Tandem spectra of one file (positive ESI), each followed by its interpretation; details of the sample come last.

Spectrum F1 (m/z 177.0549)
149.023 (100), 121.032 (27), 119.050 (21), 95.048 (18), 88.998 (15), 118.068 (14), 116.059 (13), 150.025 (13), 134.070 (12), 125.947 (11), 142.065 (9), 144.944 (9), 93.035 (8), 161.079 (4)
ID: Ion C10H9O3+, likely [M+H]+ of C10H8O3; structure open. Confidence 0.93. Eluted at 188 s.
Fragment ions: 93.035 C6H5O+; 95.048 C6H7O+; 119.050 C8H7O+; 149.023 C8H5O3+

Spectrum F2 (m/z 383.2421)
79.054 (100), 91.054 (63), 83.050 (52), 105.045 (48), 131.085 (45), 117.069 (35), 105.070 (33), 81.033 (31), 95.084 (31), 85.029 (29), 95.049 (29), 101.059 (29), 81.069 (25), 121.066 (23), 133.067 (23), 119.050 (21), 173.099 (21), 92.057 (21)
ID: Composition C21H35O6+; not identified further. Another ion of the same compound would help confirm this. Confidence 0.92. Eluted at 189 s.
Fragment ions: 79.054 C6H7+; 81.033 C5H5O+; 81.069 C6H9+; 83.050 C5H7O+; 85.029 C4H5O2+; 91.054 C7H7+; 95.049 C6H7O+; 101.059 C5H9O2+; 105.070 C8H9+; 117.069 C9H9+; 119.050 C8H7O+; 131.085 C10H11+

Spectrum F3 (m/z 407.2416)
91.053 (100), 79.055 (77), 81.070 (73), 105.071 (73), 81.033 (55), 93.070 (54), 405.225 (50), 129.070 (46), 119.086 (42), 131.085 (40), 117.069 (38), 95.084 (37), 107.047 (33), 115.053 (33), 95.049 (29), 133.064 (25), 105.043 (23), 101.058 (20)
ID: Ion C23H35O6+, likely [M+H]+ of C23H34O6; structure open. Confidence 0.73. Eluted at 195 s.
Fragment ions: 79.055 C6H7+; 81.033 C5H5O+; 81.070 C6H9+; 91.053 C7H7+; 93.070 C7H9+; 95.049 C6H7O+; 95.084 C7H11+; 105.071 C8H9+; 117.069 C9H9+; 119.086 C9H11+; 129.070 C10H9+; 131.085 C10H11+; 133.064 C9H9O+

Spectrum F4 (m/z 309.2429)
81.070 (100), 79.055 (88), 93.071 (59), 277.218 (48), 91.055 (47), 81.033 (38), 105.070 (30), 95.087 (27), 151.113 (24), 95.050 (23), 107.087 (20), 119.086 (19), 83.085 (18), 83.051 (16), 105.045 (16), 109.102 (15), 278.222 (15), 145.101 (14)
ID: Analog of FA 18:3;O; mass difference +14.0157, +CH2. 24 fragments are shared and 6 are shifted. That gives C19H32O3 ([M+H]+). The link is tentative. Eluted at 217 s.
Fragment ions: 79.055 C6H7+; 81.033 C5H5O+; 81.070 C6H9+; 83.051 C5H7O+; 83.085 C6H11+; 91.055 C7H7+; 93.071 C7H9+; 95.050 C6H7O+; 105.070 C8H9+; 107.087 C8H11+; 109.102 C8H13+; 119.086 C9H11+; 145.101 C11H13+; 151.113 C10H15O+; 277.218 C18H29O2+

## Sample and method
Organism or sample type: Mus musculus
Instrument: maXis
Health: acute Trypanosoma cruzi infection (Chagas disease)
Material: heart tissue
Dataset: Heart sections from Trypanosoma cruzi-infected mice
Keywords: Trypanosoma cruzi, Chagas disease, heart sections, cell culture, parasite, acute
